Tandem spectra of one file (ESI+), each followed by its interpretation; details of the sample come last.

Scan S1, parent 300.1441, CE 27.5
1) 93.070;2.9
2) 121.065;100.0 = C8H9O+
3) 144.066;2.9
4) 150.091;5.3 = C9H12NO+
5) 162.076;5.2 = C6H12NO4+
6) 264.124;3.3
7) 282.134;58.3 = C14H20NO5+ (loss of H2O)
8) 300.144;13.1 = precursor
Interpretation: Likely formula C14H21NO6 ([M+H]+, ion C14H22NO6+).
Candidates for C14H21NO6 [M+H]+, with the chance of each: Oc1ccc(CCNCC2(O)OCC(O)C(O)C2O)cc1 (in silico), p=0.06; OCC1OC(O)(CNCCc2ccc(O)cc2)C(O)C1O (in silico), p=0.05; something else, p=0.89

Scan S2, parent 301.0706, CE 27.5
1) 121.029;4.4 = C7H5O2+
2) 133.028;2.6 = C8H5O2+
3) 140.047;2.6
4) 151.039;3.8 = C8H7O3+
5) 167.034;11.0 = C8H7O4+
6) 179.034;1.7
7) 180.042;2.2
8) 192.042;1.6
9) 193.049;1.8
10) 197.044;7.0 = C9H9O5+
11) 227.070;1.6
12) 233.080;1.0
13) 245.081;2.6 = C14H13O4+ (loss of C2O2)
14) 255.066;2.7 = C15H11O4+ (loss of CH2O2)
15) 256.073;13.9 = C15H12O4+•
16) 273.076;8.6 = C15H13O5+ (loss of CO)
17) 284.068;48.1 = C16H12O5+•
18) 301.071;100.0 = precursor
Interpretation: The ion is C16H13O6+.

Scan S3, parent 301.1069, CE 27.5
1) 64.003;2.8
2) 83.013;2.8
3) 119.086;3.0
4) 123.044;3.0
5) 131.049;16.5 = C9H7O+
6) 137.024;16.6 = C7H5O3+
7) 151.039;21.2 = C8H7O3+
8) 169.049;4.6 = C8H9O4+
9) 177.055;43.1 = C10H9O3+
10) 179.034;44.9 = C9H7O4+
11) 181.049;6.3 = C9H9O4+
12) 181.102;3.0
13) 185.060;3.6
14) 197.044;55.1 = C9H9O5+
15) 199.074;2.7
16) 209.096;3.8
17) 227.072;3.0
18) 227.106;100.0 = C15H15O2+ (loss of C2H2O3)
19) 237.090;4.2 = C16H13O2+ (loss of CH2O2 + H2O)
20) 255.101;85.9 = C16H15O3+ (loss of CH2O2)
21) 283.097;45.6 = C17H15O4+ (loss of H2O)
22) 301.107;50.9 = precursor
Interpretation: Likely formula C17H16O5 ([M+H]+, ion C17H17O5+).

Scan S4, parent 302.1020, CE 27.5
1) 87.045;2.1 = C4H7O2+
2) 99.044;0.7
3) 185.082;0.6
4) 216.102;2.0 = C13H14NO2+ (loss of C3H2O3)
5) 243.088;0.8
6) 258.077;0.9
7) 259.082;0.8
8) 269.068;6.0 = C15H11NO4+•
9) 271.120;0.6
10) 272.091;0.9
11) 274.108;0.6
12) 284.092;6.9 = C16H14NO4+ (loss of H2O)
13) 287.079;26.4 = C15H13NO5+•
14) 302.102;100.0 = precursor
Interpretation: Likely formula C16H15NO5 ([M+H]+, ion C16H16NO5+).

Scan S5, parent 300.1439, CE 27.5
1) 93.070;2.6
2) 121.065;100.0 = C8H9O+
3) 144.066;3.3
4) 150.091;5.9 = C9H12NO+
5) 162.076;5.1 = C6H12NO4+
6) 264.123;4.2 = C14H18NO4+ (loss of 2 H2O)
7) 282.133;47.9 = C14H20NO5+ (loss of H2O)
8) 300.144;15.1 = precursor
Interpretation: Likely formula C14H21NO6 ([M+H]+, ion C14H22NO6+).
Candidates for C14H21NO6 [M+H]+, with the chance of each: Oc1ccc(CCNCC2(O)OCC(O)C(O)C2O)cc1 (in silico), p=0.06; OCC1OC(O)(CNCCc2ccc(O)cc2)C(O)C1O (in silico), p=0.05; something else, p=0.89

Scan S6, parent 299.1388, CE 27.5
1) 70.066;2.3 = C4H8N+
2) 84.081;5.4 = C5H10N+
3) 137.060;2.6 = C8H9O2+
4) 143.050;1.1
5) 166.086;20.4 = C9H12NO2+
6) 175.075;1.3
7) 198.055;4.9 = C12H8NO2+
8) 201.102;38.7 = C12H13N2O+ (loss of C5H6O2)
9) 216.066;25.9 = C12H10NO3+ (loss of C5H9N)
10) 216.087;0.9
11) 271.144;25.3 = C16H19N2O2+ (loss of CO)
12) 281.127;4.8
13) 299.139;100.0 = precursor
Interpretation: Likely formula C17H18N2O3 ([M+H]+, ion C17H19N2O3+).

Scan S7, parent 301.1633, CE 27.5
1) 55.055;6.4 = C4H7+
2) 67.055;7.7 = C5H7+
3) 79.055;11.2 = C6H7+
4) 81.071;17.8 = C6H9+
5) 83.086;11.5 = C6H11+
6) 93.071;32.0 = C7H9+
7) 95.050;8.2 = C6H7O+
8) 95.086;42.9 = C7H11+
9) 107.050;8.4 = C7H7O+
10) 107.086;29.1 = C8H11+
11) 111.044;4.8 = C6H7O2+
12) 117.070;5.2 = C9H9+
13) 119.086;13.7 = C9H11+
14) 121.065;7.3 = C8H9O+
15) 121.101;14.4 = C9H13+
16) 133.101;5.2 = C10H13+
17) 135.117;71.5 = C10H15+
18) 145.101;39.2 = C11H13+
19) 163.112;83.9 = C11H15O+
20) 181.122;12.8 = C11H17O2+
21) 227.128;100.0 = C12H19O4+ (loss of C3H6O2)
22) 283.154;64.8 = C15H23O5+ (loss of H2O)
Interpretation: Likely formula C15H24O6 ([M+H]+, ion C15H25O6+).

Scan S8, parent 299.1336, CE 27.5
1) 55.055;7.2 = C4H7+
2) 59.050;4.4 = C3H7O+
3) 61.029;3.2
4) 71.050;64.5 = C4H7O+
5) 83.050;21.5 = C5H7O+
6) 85.029;13.2 = C4H5O2+
7) 97.029;2.9
8) 101.060;100.0 = C5H9O2+
9) 119.071;15.6 = C5H11O3+
10) 127.039;3.2
11) 137.081;19.4 = C5H13O4+
12) 299.130;2.6
Interpretation: Likely formula C11H22O9 ([M+H]+, ion C11H23O9+).

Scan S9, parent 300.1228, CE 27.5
1) 121.065;3.4 = C8H9O+
2) 190.050;2.6 = C10H8NO3+
3) 254.174;1.1
4) 256.097;5.0 = C15H14NO3+ (loss of C2H4O)
5) 267.090;3.5
6) 270.075;4.5
7) 284.092;13.6 = C16H14NO4+ (loss of CH4)
8) 285.099;51.9 = C16H15NO4+•
9) 300.122;100.0 = precursor
Interpretation: The ion is C17H18NO4+.

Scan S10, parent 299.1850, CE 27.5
1) 55.019;12.4 = C3H3O+
2) 55.055;15.6
3) 67.055;18.3 = C5H7+
4) 69.071;43.2 = C5H9+
5) 81.071;48.0 = C6H9+
6) 93.071;19.6 = C7H9+
7) 95.086;42.3 = C7H11+
8) 107.086;14.3 = C8H11+
9) 117.071;13.7 = C9H9+
10) 121.102;18.0 = C9H13+
11) 123.044;100.0 = C7H7O2+
12) 133.101;33.4 = C10H13+
13) 135.117;13.6 = C10H15+
14) 143.071;14.0 = C7H11O3+
15) 143.086;11.9 = C11H11+
16) 145.102;12.4 = C11H13+
17) 147.081;11.5 = C10H11O+
18) 147.118;11.9 = C11H15+
19) 189.164;12.6 = C14H21+
20) 243.102;18.1
21) 263.164;76.5 = C16H23O3+ (loss of 2 H2O)
22) 281.174;92.5 = C16H25O4+ (loss of H2O)
Interpretation: Likely formula C16H26O5 ([M+H]+, ion C16H27O5+).

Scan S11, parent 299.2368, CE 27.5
1) 81.071;15.0 = C6H9+
2) 85.066;12.2 = C5H9O+
3) 86.061;15.7
4) 93.070;13.8 = C7H9+
5) 95.086;10.5 = C7H11+
6) 105.070;8.2 = C8H9+
7) 107.086;12.9 = C8H11+
8) 109.101;13.7 = C8H13+
9) 119.086;7.2 = C9H11+
10) 121.101;11.1 = C9H13+
11) 133.101;12.0 = C10H13+
12) 145.101;12.3 = C11H13+
13) 147.117;16.6 = C11H15+
14) 159.117;12.3 = C12H15+
15) 161.133;9.2 = C12H17+
16) 173.132;8.3 = C13H17+
17) 175.148;8.4 = C13H19+
18) 203.144;9.2 = C14H19O+ (loss of C7H12)
19) 241.195;9.4 = C18H25+ (loss of C3H6O)
20) 255.211;12.0 = C19H27+ (loss of C2H4O)
21) 281.226;26.2 = C21H29+ (loss of H2O)
22) 299.237;100.0 = precursor
Interpretation: The ion is C21H31O+. Likely class: Steroids and steroid derivatives.
Candidates for C21H32O2 [M+H-H2O]+, with the chance of each: 5beta-pregnan-3,20-dione, CC(=O)C1CCC2C3CCC4CC(=O)CCC4(C)C3CCC12C, p=0.21; CC(=O)C1CCC2C3CC=C4CCCCC4(C)C3C(O)CC12C, p=0.07; CC(=O)C1CCC2C3CCC4CC=CCC4(C)C3CC(O)C12C (in silico), p=0.03; something else, p=0.69

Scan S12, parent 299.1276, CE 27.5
1) 152.047;2.0
2) 180.042;4.4
3) 195.065;100.0 = C10H11O4+
4) 299.127;16.2 = precursor
Interpretation: Likely formula C18H18O4 ([M+H]+, ion C18H19O4+). Likely class: Linear 1,3-diarylpropanoids.

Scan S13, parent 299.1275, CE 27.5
1) 131.050;2.0
2) 180.042;5.6
3) 195.065;100.0 = C10H11O4+
4) 207.065;2.1
5) 283.097;2.0
6) 284.104;2.4
7) 299.128;45.2 = precursor
Interpretation: Likely formula C18H18O4 ([M+H]+, ion C18H19O4+). Likely class: Linear 1,3-diarylpropanoids.

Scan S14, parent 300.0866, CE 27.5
1) 58.066;0.5
2) 121.065;1.9 = C8H9O+
3) 254.081;1.1 = C15H12NO3+ (loss of CH2O2)
4) 256.096;0.9 = C15H14NO3+ (loss of CO2)
5) 282.076;6.1 = C16H12NO4+ (loss of H2O)
6) 282.134;1.0
7) 285.063;0.5
8) 300.086;100.0 = precursor
Interpretation: Likely formula C16H13NO5 ([M+H]+, ion C16H14NO5+).

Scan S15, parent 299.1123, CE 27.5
1) 85.029;25.5 = C4H5O2+
2) 97.029;46.9 = C5H5O2+
3) 129.070;23.1 = C10H9+
4) 133.065;20.7 = C9H9O+
5) 137.060;99.0 = C8H9O2+
6) 149.060;47.9 = C9H9O2+
7) 151.075;43.3 = C9H11O2+
8) 157.065;37.5 = C11H9O+
9) 161.060;63.8 = C10H9O2+
10) 165.055;30.3 = C9H9O3+
11) 175.076;50.5 = C11H11O2+
12) 179.070;53.9 = C10H11O3+
13) 185.060;26.3 = C12H9O2+
14) 191.070;23.5 = C11H11O3+
15) 199.075;26.3 = C13H11O2+
16) 203.070;100.0 = C12H11O3+ (loss of C2H8O4)
17) 205.086;22.9 = C12H13O3+ (loss of C2H6O4)
18) 217.085;18.6 = C13H13O3+ (loss of CH6O4)
19) 221.080;26.4 = C12H13O4+ (loss of C2H6O3)
20) 233.081;23.4 = C13H13O4+ (loss of CH6O3)
21) 245.081;48.7 = C14H13O4+ (loss of 3 H2O)
22) 263.092;56.7 = C14H15O5+ (loss of 2 H2O)
Interpretation: The ion is C14H19O7+.

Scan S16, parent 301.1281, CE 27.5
1) 57.071;13.1 = C4H9+
2) 67.055;32.4 = C5H7+
3) 69.034;100.0 = C4H5O+
4) 71.050;13.1 = C4H7O+
5) 73.029;24.7 = C3H5O2+
6) 81.034;23.7 = C5H5O+
7) 85.029;61.4 = C4H5O2+
8) 85.065;34.4 = C5H9O+
9) 93.070;14.1 = C7H9+
10) 95.050;14.1 = C6H7O+
11) 97.029;22.6 = C5H5O2+
12) 97.065;19.1 = C6H9O+
13) 99.045;22.6 = C5H7O2+
14) 113.060;38.8 = C6H9O2+
15) 121.065;49.6 = C8H9O+
16) 127.039;26.1 = C6H7O3+
17) 147.081;14.1 = C10H11O+
18) 187.076;18.3 = C12H11O2+
19) 193.086;17.4 = C11H13O3+
20) 217.070;21.8 = C9H13O6+ (loss of C5H8O)
21) 283.115;12.9
22) 301.126;56.7 = precursor
Interpretation: The ion is C14H21O7+.

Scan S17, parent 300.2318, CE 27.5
1) 62.061;6.2 = C2H8NO+
2) 67.055;8.1 = C5H7+
3) 79.055;7.4 = C6H7+
4) 81.071;15.3 = C6H9+
5) 91.055;6.0 = C7H7+
6) 93.070;11.5 = C7H9+
7) 95.086;8.6 = C7H11+
8) 105.070;8.7 = C8H9+
9) 107.086;7.3 = C8H11+
10) 119.086;10.3 = C9H11+
11) 131.085;6.8 = C10H11+
12) 132.081;5.2 = C9H10N+
13) 133.101;8.6 = C10H13+
14) 145.101;7.2 = C11H13+
15) 147.117;5.1 = C11H15+
16) 159.117;5.0 = C12H15+
17) 160.112;6.8 = C11H14N+
18) 171.117;5.9 = C13H15+
19) 174.128;5.0 = C12H16N+
20) 272.237;5.7 = C19H30N+ (loss of CO)
21) 282.222;8.8 = C20H28N+ (loss of H2O)
22) 300.232;100.0 = precursor
Interpretation: Ion formula probably C20H30NO+.

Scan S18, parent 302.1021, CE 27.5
1) 70.066;1.0
2) 86.097;4.3
3) 107.049;4.9 = C7H7O+
4) 132.044;1.5 = C8H6NO+
5) 137.023;1.5 = C7H5O3+
6) 137.059;1.6 = C8H9O2+
7) 143.049;1.2
8) 151.038;1.3
9) 161.060;1.9 = C10H9O2+
10) 164.071;3.9 = C9H10NO2+
11) 240.066;1.0
12) 256.096;1.6
13) 258.076;31.2 = C14H12NO4+ (loss of C2H4O)
14) 269.069;1.3
15) 269.099;3.0
16) 270.075;3.0 = C15H12NO4+ (loss of CH4O)
17) 270.103;14.4
18) 284.062;0.9
19) 284.089;7.4
20) 286.071;23.3 = C15H12NO5+ (loss of CH4)
21) 287.079;36.8 = C15H13NO5+•
22) 302.102;100.0 = precursor
Interpretation: Likely formula C16H15NO5 ([M+H]+, ion C16H16NO5+).

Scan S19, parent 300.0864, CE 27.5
1) 58.066;9.5
2) 107.049;3.0
3) 116.050;3.1
4) 134.060;11.3 = C8H8NO+
5) 135.044;5.5 = C8H7O2+
6) 137.023;10.8 = C7H5O3+
7) 162.055;100.0 = C9H8NO2+
8) 164.071;2.1
9) 180.065;2.0
10) 236.071;5.1 = C15H10NO2+ (loss of CH2O2 + H2O)
11) 254.081;4.3 = C15H12NO3+ (loss of CH2O2)
12) 264.065;2.9
13) 272.091;5.6 = C15H14NO4+ (loss of CO)
14) 282.076;7.7 = C16H12NO4+ (loss of H2O)
15) 283.085;2.2
16) 300.087;94.7 = precursor
Interpretation: Likely formula C16H13NO5 ([M+H]+, ion C16H14NO5+).
Candidates for C16H13NO5 [M+H]+, with the chance of each: O=C(C1=NCCc2cc(O)c(O)cc21)c1ccc(O)c(O)c1 (in silico), p=0.13; something else, p=0.87

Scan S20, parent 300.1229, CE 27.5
1) 239.094;1.1
2) 255.090;1.1
3) 256.097;5.1 = C15H14NO3+ (loss of C2H4O)
4) 284.092;26.6 = C16H14NO4+ (loss of CH4)
5) 285.099;12.6 = C16H15NO4+•
6) 300.123;100.0 = precursor
Interpretation: The ion is C17H18NO4+.

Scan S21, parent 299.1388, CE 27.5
1) 70.066;3.9 = C4H8N+
2) 84.081;5.8 = C5H10N+
3) 137.060;2.5 = C8H9O2+
4) 166.086;23.8 = C9H12NO2+
5) 175.075;2.8 = C11H11O2+
6) 198.055;4.7 = C12H8NO2+
7) 201.102;43.0 = C12H13N2O+ (loss of C5H6O2)
8) 216.066;27.9 = C12H10NO3+ (loss of C5H9N)
9) 216.086;0.9
10) 271.144;26.5 = C16H19N2O2+ (loss of CO)
11) 281.129;5.0 = C17H17N2O2+ (loss of H2O)
12) 299.139;100.0 = precursor
Interpretation: Likely formula C17H18N2O3 ([M+H]+, ion C17H19N2O3+).

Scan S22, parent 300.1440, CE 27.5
1) 96.045;2.4
2) 121.065;100.0 = C8H9O+
3) 137.060;7.1 = C8H9O2+
4) 144.065;4.8
5) 147.044;4.7
6) 150.092;13.4 = C9H12NO+
7) 162.076;6.6 = C6H12NO4+
8) 179.070;4.0
9) 264.123;4.2
10) 282.133;44.1 = C14H20NO5+ (loss of H2O)
11) 300.145;16.9 = precursor
Interpretation: Level 3: related to the [M+H]+ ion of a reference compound, O=C(O)C(O)C(O)C(O)C(O)CNCCc1ccc(O)cc1, with -O (-15.9949 Da). Ion C14H22NO6+, neutral C14H21NO6. The scaffold is a hypothesis.

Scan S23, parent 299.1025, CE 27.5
1) 101.060;2.5
2) 226.086;5.8 = C14H12NO2+ (loss of C2H3NO2)
3) 239.094;7.6
4) 255.113;100.0 = C15H15N2O2+ (loss of CO2)
5) 299.102;41.2 = precursor
Interpretation: Likely formula C16H14N2O4 ([M+H]+, ion C16H15N2O4+).

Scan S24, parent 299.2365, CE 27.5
1) 57.071;10.2 = C4H9+
2) 60.045;23.1
3) 67.055;11.8 = C5H7+
4) 69.071;10.4 = C5H9+
5) 81.071;17.5 = C6H9+
6) 85.065;8.8 = C5H9O+
7) 93.070;13.9 = C7H9+
8) 95.086;22.5 = C7H11+
9) 105.070;8.9 = C8H9+
10) 107.086;12.6 = C8H11+
11) 109.102;16.1 = C8H13+
12) 121.101;11.5 = C9H13+
13) 133.102;11.3 = C10H13+
14) 135.117;9.3 = C10H15+
15) 145.101;13.6 = C11H13+
16) 147.117;17.7 = C11H15+
17) 159.117;16.9 = C12H15+
18) 161.132;11.3 = C12H17+
19) 185.133;10.6 = C14H17+
20) 255.211;10.5 = C19H27+ (loss of C2H4O)
21) 281.226;33.5 = C21H29+ (loss of H2O)
22) 299.237;100.0 = precursor
Interpretation: The ion is C21H31O+.
Candidates for C21H32O2 [M+H-H2O]+, with the chance of each: 5beta-pregnan-3,20-dione, CC(=O)C1CCC2C3CCC4CC(=O)CCC4(C)C3CCC12C, p=0.21; CC(=O)C1CCC2C3CC=C4CCCCC4(C)C3C(O)CC12C, p=0.07; CC(=O)C1CCC2C3CCC4CC=CCC4(C)C3CC(O)C12C (in silico), p=0.03; something else, p=0.69

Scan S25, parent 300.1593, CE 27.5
1) 58.066;2.5 = C3H8N+
2) 70.066;4.4
3) 107.050;2.8 = C7H7O+
4) 121.065;92.6 = C8H9O+
5) 123.044;10.7 = C7H7O2+
6) 135.081;10.5 = C9H11O+
7) 143.049;10.2 = C10H7O+
8) 159.080;6.6 = C11H11O+
9) 161.060;29.4 = C10H9O2+
10) 178.086;6.0 = C10H12NO2+
11) 202.105;6.5
12) 223.112;2.6 = C16H15O+ (loss of C2H7NO2)
13) 251.108;3.6
14) 257.119;2.6 = C16H17O3+ (loss of C2H5N)
15) 269.118;16.5 = C17H17O3+ (loss of CH5N)
16) 272.149;4.4
17) 282.136;3.9
18) 284.093;3.1
19) 285.099;8.2
20) 300.161;100.0 = precursor
Interpretation: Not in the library, but it fragments like N,O-dimethylcoclaurine (COc1ccc(CC2c3cc(O)c(OC)cc3CCN2C)cc1) offset by -14.0157 = -CH2. Likely C18H21NO3, observed as [M+H]+. Likely change: one CH2 fewer (demethylated form or lower homolog). The scaffold is a hypothesis.

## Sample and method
Species named by the depositors: Coptis chinensis
Instrument: Q Exactive
Project: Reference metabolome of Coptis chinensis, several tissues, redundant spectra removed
